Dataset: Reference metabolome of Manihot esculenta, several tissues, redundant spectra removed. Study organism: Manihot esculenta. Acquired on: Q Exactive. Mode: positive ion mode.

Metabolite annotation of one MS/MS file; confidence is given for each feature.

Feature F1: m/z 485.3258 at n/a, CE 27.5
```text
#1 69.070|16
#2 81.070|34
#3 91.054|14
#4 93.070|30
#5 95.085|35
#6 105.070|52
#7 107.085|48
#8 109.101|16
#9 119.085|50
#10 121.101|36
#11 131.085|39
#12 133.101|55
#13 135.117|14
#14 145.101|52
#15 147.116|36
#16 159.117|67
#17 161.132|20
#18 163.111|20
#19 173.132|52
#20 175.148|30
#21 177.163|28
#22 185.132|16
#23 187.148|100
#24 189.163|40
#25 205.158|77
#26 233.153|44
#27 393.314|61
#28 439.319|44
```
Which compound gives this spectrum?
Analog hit: Asiatic Acid | CC1CCC2(C(=O)O)CCC3(C)C(=CCC4C5(C)CC(O)C(O)C(C)(CO)C5CCC43C)C2C1C | [M+H-H2O]+ | delta +13.9793 | +O -H2. That gives C30H45O5+. Probably CH2 oxidized to a carbonyl; the site is not known. The scaffold is a hypothesis.
Fragment ions: 69.070: C5H9+ | 81.070: C6H9+ | 91.054: C7H7+ | 93.070: C7H9+ | 95.085: C7H11+ | 105.070: C8H9+ | 107.085: C8H11+ | 109.101: C8H13+ | 119.085: C9H11+ | 121.101: C9H13+ | 131.085: C10H11+ | 133.101: C10H13+ | 135.117: C10H15+ | 145.101: C11H13+ | 147.116: C11H15+ | 159.117: C12H15+ | 161.132: C12H17+ | 163.111: C11H15O+ | 173.132: C13H17+ | 175.148: C13H19+ | 177.163: C13H21+ | 187.148: C14H19+ | 189.163: C14H21+ | 205.158: C14H21O+ | 233.153: C15H21O2+ | 439.319: C29H43O3+

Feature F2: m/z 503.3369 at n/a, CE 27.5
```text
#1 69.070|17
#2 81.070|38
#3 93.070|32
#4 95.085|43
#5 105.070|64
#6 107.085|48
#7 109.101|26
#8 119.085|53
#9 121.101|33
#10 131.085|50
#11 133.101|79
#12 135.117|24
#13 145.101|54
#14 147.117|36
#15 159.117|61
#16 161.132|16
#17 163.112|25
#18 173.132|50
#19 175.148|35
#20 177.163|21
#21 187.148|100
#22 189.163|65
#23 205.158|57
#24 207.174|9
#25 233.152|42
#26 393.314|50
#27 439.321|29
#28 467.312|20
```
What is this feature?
C30H47O6+; most likely C30H46O6 as [M+H]+. No structure assigned. Estimated probability 0.85.
Chance of each structure for C30H46O6 [M+H]+: Medicagenic acid, CC1(C)CCC2(C(=O)O)CCC3(C)C(=CCC4C5(C)CC(O)C(O)C(C)(C(=O)O)C5CCC43C)C2C1 (17%) | CC1CCC2(C(=O)O)CCC3(C(=O)O)C(=CCC4C5(C)CC(O)C(O)C(C)(C)C5CCC43C)C2C1C (11%) | ilexgeninA, CC1CCC2(C(=O)O)CCC3(C)C(=CCC4C5(C)CCC(O)C(C)(C(=O)O)C5CCC43C)C2C1(C)O (8%) | 16-Hydroxygypsogenic acid, CC1(C)CCC2(C(=O)O)C(O)CC3(C)C(=CCC4C5(C)CCC(O)C(C)(C(=O)O)C5CCC43C)C2C1 (5%) | Esculentic acid (Phytolacca), CC1(C(=O)O)CCC2(C(=O)O)CCC3(C)C(=CCC4C5(C)CCC(O)C(C)(CO)C5CCC43C)C2C1 (5%) | something else (54%)
Fragment ions: 69.070: C5H9+ | 81.070: C6H9+ | 93.070: C7H9+ | 95.085: C7H11+ | 105.070: C8H9+ | 107.085: C8H11+ | 109.101: C8H13+ | 119.085: C9H11+ | 121.101: C9H13+ | 131.085: C10H11+ | 133.101: C10H13+ | 135.117: C10H15+ | 145.101: C11H13+ | 147.117: C11H15+ | 159.117: C12H15+ | 161.132: C12H17+ | 163.112: C11H15O+ | 173.132: C13H17+ | 175.148: C13H19+ | 177.163: C13H21+ | 187.148: C14H19+ | 189.163: C14H21+ | 205.158: C14H21O+ | 207.174: C14H23O+ | 233.152: C15H21O2+ | 393.314: C28H41O+ | 439.321: C29H43O3+

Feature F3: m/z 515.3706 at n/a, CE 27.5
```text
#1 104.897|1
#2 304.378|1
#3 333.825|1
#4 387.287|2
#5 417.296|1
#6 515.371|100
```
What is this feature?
Unknown.

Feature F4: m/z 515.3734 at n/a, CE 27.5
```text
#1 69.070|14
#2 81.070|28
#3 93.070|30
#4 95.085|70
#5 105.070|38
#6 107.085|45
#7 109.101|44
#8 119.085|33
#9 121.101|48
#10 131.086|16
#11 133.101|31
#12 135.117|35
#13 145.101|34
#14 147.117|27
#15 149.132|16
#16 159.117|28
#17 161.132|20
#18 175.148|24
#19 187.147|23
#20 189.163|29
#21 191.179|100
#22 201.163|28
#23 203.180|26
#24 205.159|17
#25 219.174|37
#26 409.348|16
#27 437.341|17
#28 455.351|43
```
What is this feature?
Composition C32H51O5+; not identified further. Likely class: Prenol lipids. Estimated probability 1.00.
Fragment ions: 69.070: C5H9+ | 81.070: C6H9+ | 93.070: C7H9+ | 95.085: C7H11+ | 105.070: C8H9+ | 107.085: C8H11+ | 109.101: C8H13+ | 119.085: C9H11+ | 121.101: C9H13+ | 131.086: C10H11+ | 133.101: C10H13+ | 135.117: C10H15+ | 145.101: C11H13+ | 147.117: C11H15+ | 149.132: C11H17+ | 159.117: C12H15+ | 161.132: C12H17+ | 175.148: C13H19+ | 187.147: C14H19+ | 189.163: C14H21+ | 191.179: C14H23+ | 201.163: C15H21+ | 203.180: C15H23+ | 205.159: C14H21O+ | 219.174: C15H23O+ | 437.341: C30H45O2+ | 455.351: C30H47O3+

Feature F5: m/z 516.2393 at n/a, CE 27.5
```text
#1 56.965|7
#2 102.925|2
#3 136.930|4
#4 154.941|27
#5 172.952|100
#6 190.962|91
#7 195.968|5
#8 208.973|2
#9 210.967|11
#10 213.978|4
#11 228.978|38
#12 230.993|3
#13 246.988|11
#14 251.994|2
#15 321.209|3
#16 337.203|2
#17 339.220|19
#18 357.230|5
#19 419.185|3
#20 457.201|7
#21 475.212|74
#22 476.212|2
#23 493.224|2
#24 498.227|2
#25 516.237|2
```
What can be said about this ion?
No confident match or formula.

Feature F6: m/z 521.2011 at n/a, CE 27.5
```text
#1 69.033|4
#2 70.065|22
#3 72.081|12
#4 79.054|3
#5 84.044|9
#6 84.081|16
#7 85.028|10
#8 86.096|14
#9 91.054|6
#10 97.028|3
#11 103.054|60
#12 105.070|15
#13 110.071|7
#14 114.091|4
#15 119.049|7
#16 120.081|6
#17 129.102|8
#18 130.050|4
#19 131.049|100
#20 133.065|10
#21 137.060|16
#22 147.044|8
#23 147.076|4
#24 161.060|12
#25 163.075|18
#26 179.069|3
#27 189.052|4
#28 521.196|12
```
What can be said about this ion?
The ion is best explained as C26H33O11+.
Fragment ions: 85.028: C4H5O2+ | 91.054: C7H7+ | 103.054: C8H7+ | 105.070: C8H9+ | 119.049: C8H7O+ | 131.049: C9H7O+ | 133.065: C9H9O+ | 137.060: C8H9O2+ | 147.044: C9H7O2+ | 161.060: C10H9O2+ | 163.075: C10H11O2+ | 521.196: C26H33O11+ (precursor)

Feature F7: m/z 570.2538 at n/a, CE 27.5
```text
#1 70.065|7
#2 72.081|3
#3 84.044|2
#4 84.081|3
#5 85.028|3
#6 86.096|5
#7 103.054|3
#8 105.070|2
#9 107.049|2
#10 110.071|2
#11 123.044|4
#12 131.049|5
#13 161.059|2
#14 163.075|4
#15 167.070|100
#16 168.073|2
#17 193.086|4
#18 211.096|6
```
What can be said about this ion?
Composition C27H40NO12+; not identified further. Estimated probability 1.00.
Fragment ions: 123.044: C7H7O2+ | 131.049: C9H7O+ | 167.070: C9H11O3+ | 193.086: C11H13O3+ | 211.096: C11H15O4+

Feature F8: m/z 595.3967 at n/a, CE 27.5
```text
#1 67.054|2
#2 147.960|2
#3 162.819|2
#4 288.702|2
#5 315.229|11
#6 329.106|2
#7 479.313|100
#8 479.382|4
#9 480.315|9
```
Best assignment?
No annotation.

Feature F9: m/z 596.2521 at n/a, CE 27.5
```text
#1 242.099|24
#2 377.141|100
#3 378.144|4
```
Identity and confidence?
Unknown.

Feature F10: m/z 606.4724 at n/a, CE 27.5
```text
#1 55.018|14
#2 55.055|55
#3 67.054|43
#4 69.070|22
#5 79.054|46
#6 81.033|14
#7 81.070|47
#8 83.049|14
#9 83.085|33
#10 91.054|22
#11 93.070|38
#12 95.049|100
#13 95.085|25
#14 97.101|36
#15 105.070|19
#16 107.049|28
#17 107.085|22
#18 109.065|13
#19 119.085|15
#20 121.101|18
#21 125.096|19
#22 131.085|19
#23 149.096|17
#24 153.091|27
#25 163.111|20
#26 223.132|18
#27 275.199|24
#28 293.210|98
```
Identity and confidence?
C36H64NO6+; most likely C36H60O6 as [M+NH4]+. No structure assigned. Estimated probability 0.90.
Fragment ions: 55.018: C3H3O+ | 55.055: C4H7+ | 67.054: C5H7+ | 69.070: C5H9+ | 79.054: C6H7+ | 81.033: C5H5O+ | 81.070: C6H9+ | 83.049: C5H7O+ | 83.085: C6H11+ | 91.054: C7H7+ | 93.070: C7H9+ | 95.049: C6H7O+ | 95.085: C7H11+ | 97.101: C7H13+ | 105.070: C8H9+ | 107.049: C7H7O+ | 107.085: C8H11+ | 109.065: C7H9O+ | 119.085: C9H11+ | 121.101: C9H13+ | 125.096: C8H13O+ | 131.085: C10H11+ | 149.096: C10H13O+ | 153.091: C9H13O2+ | 163.111: C11H15O+ | 223.132: C13H19O3+ | 275.199: C18H27O2+ | 293.210: C18H29O3+

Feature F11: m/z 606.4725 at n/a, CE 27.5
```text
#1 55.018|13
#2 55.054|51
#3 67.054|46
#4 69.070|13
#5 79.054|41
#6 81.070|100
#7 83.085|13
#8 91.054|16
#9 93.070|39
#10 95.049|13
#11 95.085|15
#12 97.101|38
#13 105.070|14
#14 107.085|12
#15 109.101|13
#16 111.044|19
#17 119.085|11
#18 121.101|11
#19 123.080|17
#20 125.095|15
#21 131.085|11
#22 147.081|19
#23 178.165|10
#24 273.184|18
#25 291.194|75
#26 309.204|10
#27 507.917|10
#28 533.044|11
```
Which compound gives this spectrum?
C36H64NO6+; most likely C36H60O6 as [M+NH4]+. No structure assigned. Estimated probability 0.93.
Fragment ions: 55.018: C3H3O+ | 55.054: C4H7+ | 67.054: C5H7+ | 69.070: C5H9+ | 79.054: C6H7+ | 81.070: C6H9+ | 83.085: C6H11+ | 91.054: C7H7+ | 93.070: C7H9+ | 95.049: C6H7O+ | 95.085: C7H11+ | 97.101: C7H13+ | 105.070: C8H9+ | 107.085: C8H11+ | 109.101: C8H13+ | 111.044: C6H7O2+ | 119.085: C9H11+ | 121.101: C9H13+ | 123.080: C8H11O+ | 125.095: C8H13O+ | 131.085: C10H11+ | 147.081: C10H11O+ | 273.184: C18H25O2+ | 291.194: C18H27O3+

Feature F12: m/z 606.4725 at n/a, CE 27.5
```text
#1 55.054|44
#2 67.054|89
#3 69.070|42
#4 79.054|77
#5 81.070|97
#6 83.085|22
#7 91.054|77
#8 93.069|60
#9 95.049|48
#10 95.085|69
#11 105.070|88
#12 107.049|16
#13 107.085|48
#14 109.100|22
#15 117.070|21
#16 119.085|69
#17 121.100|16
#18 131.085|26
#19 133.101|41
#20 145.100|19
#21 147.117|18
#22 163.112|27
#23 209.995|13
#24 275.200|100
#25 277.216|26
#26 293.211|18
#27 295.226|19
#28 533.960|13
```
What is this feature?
C36H64NO6+; most likely C36H60O6 as [M+NH4]+. No structure assigned. Estimated probability 0.94.
Fragment ions: 55.054: C4H7+ | 67.054: C5H7+ | 69.070: C5H9+ | 79.054: C6H7+ | 81.070: C6H9+ | 83.085: C6H11+ | 91.054: C7H7+ | 93.069: C7H9+ | 95.049: C6H7O+ | 95.085: C7H11+ | 105.070: C8H9+ | 107.049: C7H7O+ | 107.085: C8H11+ | 109.100: C8H13+ | 117.070: C9H9+ | 119.085: C9H11+ | 121.100: C9H13+ | 131.085: C10H11+ | 133.101: C10H13+ | 145.100: C11H13+ | 147.117: C11H15+ | 163.112: C11H15O+ | 275.200: C18H27O2+ | 277.216: C18H29O2+ | 293.211: C18H29O3+ | 295.226: C18H31O3+

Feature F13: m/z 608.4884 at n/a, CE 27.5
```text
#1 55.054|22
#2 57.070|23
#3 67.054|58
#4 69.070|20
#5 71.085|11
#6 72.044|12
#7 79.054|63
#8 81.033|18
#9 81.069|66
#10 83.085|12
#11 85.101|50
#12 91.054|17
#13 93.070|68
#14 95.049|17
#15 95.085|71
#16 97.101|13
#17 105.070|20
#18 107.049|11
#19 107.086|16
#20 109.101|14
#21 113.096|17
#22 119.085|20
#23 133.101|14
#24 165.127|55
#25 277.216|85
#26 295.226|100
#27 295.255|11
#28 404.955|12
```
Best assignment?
Composition C36H66NO6+; not identified further. Estimated probability 0.99.
Fragment ions: 55.054: C4H7+ | 57.070: C4H9+ | 67.054: C5H7+ | 69.070: C5H9+ | 71.085: C5H11+ | 79.054: C6H7+ | 81.033: C5H5O+ | 81.069: C6H9+ | 83.085: C6H11+ | 85.101: C6H13+ | 91.054: C7H7+ | 93.070: C7H9+ | 95.049: C6H7O+ | 95.085: C7H11+ | 97.101: C7H13+ | 105.070: C8H9+ | 107.049: C7H7O+ | 107.086: C8H11+ | 109.101: C8H13+ | 113.096: C7H13O+ | 119.085: C9H11+ | 133.101: C10H13+ | 165.127: C11H17O+ | 277.216: C18H29O2+ | 295.226: C18H31O3+

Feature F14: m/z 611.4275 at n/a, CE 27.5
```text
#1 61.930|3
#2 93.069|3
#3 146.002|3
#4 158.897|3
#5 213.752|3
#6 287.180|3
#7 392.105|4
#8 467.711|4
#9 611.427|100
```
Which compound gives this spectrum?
Unknown.

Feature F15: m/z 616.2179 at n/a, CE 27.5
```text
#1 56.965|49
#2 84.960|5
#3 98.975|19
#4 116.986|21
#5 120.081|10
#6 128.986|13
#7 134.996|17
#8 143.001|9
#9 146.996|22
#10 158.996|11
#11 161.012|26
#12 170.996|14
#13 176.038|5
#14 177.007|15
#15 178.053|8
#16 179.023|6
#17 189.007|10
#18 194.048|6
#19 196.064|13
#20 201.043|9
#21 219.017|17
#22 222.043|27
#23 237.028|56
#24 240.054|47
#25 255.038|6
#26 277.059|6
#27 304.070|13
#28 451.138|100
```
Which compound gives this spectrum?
No confident match or formula.

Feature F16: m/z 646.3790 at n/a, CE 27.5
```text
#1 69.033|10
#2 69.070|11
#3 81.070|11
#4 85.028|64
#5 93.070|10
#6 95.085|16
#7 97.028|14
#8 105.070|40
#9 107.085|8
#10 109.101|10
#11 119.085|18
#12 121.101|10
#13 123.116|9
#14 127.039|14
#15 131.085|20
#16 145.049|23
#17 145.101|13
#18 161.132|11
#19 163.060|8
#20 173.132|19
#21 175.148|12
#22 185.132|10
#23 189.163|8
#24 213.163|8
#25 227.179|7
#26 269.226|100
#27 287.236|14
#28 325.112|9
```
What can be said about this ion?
C32H56NO12+; most likely C32H52O12 as [M+NH4]+. No structure assigned. Estimated probability 0.99.
Fragment ions: 69.033: C4H5O+ | 69.070: C5H9+ | 81.070: C6H9+ | 85.028: C4H5O2+ | 93.070: C7H9+ | 95.085: C7H11+ | 97.028: C5H5O2+ | 105.070: C8H9+ | 107.085: C8H11+ | 109.101: C8H13+ | 119.085: C9H11+ | 121.101: C9H13+ | 123.116: C9H15+ | 127.039: C6H7O3+ | 131.085: C10H11+ | 145.049: C6H9O4+ | 145.101: C11H13+ | 161.132: C12H17+ | 163.060: C6H11O5+ | 173.132: C13H17+ | 175.148: C13H19+ | 185.132: C14H17+ | 189.163: C14H21+ | 213.163: C16H21+ | 227.179: C17H23+ | 269.226: C20H29+ | 287.236: C20H31O+ | 325.112: C12H21O10+

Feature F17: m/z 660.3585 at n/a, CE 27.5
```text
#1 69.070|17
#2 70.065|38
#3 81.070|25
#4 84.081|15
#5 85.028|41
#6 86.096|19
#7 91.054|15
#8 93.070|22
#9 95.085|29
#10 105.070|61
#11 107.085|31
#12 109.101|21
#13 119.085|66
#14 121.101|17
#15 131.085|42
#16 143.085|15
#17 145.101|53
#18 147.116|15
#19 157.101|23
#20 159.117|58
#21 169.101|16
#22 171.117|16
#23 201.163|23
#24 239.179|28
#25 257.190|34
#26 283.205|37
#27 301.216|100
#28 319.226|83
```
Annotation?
Composition C32H54NO13+; not identified further. Estimated probability 0.99.
Fragment ions: 69.070: C5H9+ | 81.070: C6H9+ | 85.028: C4H5O2+ | 91.054: C7H7+ | 93.070: C7H9+ | 95.085: C7H11+ | 105.070: C8H9+ | 107.085: C8H11+ | 109.101: C8H13+ | 119.085: C9H11+ | 121.101: C9H13+ | 131.085: C10H11+ | 143.085: C11H11+ | 145.101: C11H13+ | 147.116: C11H15+ | 157.101: C12H13+ | 159.117: C12H15+ | 169.101: C13H13+ | 171.117: C13H15+ | 201.163: C15H21+ | 239.179: C18H23+ | 257.190: C18H25O+ | 283.205: C20H27O+ | 301.216: C20H29O2+ | 319.226: C20H31O3+

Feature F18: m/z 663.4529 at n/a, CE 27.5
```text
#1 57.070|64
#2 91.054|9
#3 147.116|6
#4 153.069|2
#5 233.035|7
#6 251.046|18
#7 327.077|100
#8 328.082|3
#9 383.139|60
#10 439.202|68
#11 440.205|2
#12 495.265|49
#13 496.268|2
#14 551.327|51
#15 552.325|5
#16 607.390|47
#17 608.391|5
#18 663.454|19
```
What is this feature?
No confident match or formula.

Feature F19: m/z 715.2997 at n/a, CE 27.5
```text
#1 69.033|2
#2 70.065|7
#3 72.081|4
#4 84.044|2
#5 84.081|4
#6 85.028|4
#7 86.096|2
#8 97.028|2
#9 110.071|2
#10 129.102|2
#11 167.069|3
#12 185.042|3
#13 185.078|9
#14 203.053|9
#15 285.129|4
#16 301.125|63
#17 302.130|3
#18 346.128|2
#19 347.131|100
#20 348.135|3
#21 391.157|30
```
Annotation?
Unknown.

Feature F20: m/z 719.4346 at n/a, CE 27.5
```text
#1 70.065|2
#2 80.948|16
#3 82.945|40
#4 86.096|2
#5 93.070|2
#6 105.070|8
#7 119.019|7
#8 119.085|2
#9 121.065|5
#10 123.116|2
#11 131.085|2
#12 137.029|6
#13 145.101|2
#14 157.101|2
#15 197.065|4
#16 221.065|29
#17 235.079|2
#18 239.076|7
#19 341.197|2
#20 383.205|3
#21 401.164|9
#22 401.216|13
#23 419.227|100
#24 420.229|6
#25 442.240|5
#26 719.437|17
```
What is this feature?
Unassigned.

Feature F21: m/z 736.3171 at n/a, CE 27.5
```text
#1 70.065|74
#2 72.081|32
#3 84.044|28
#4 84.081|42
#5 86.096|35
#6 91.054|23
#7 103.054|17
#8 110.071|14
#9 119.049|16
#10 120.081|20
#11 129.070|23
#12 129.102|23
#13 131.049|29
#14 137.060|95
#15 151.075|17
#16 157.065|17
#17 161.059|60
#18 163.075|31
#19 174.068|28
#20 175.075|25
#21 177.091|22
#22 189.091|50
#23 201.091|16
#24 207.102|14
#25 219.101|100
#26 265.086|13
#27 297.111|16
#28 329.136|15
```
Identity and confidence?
Composition C36H50NO15+; not identified further. Estimated probability 0.99.
Fragment ions: 91.054: C7H7+ | 103.054: C8H7+ | 119.049: C8H7O+ | 129.070: C10H9+ | 131.049: C9H7O+ | 137.060: C8H9O2+ | 151.075: C9H11O2+ | 157.065: C11H9O+ | 161.059: C10H9O2+ | 163.075: C10H11O2+ | 174.068: C11H10O2+• | 175.075: C11H11O2+ | 177.091: C11H13O2+ | 189.091: C12H13O2+ | 201.091: C13H13O2+ | 207.102: C12H15O3+ | 219.101: C13H15O3+ | 265.086: C17H13O3+ | 297.111: C18H17O4+
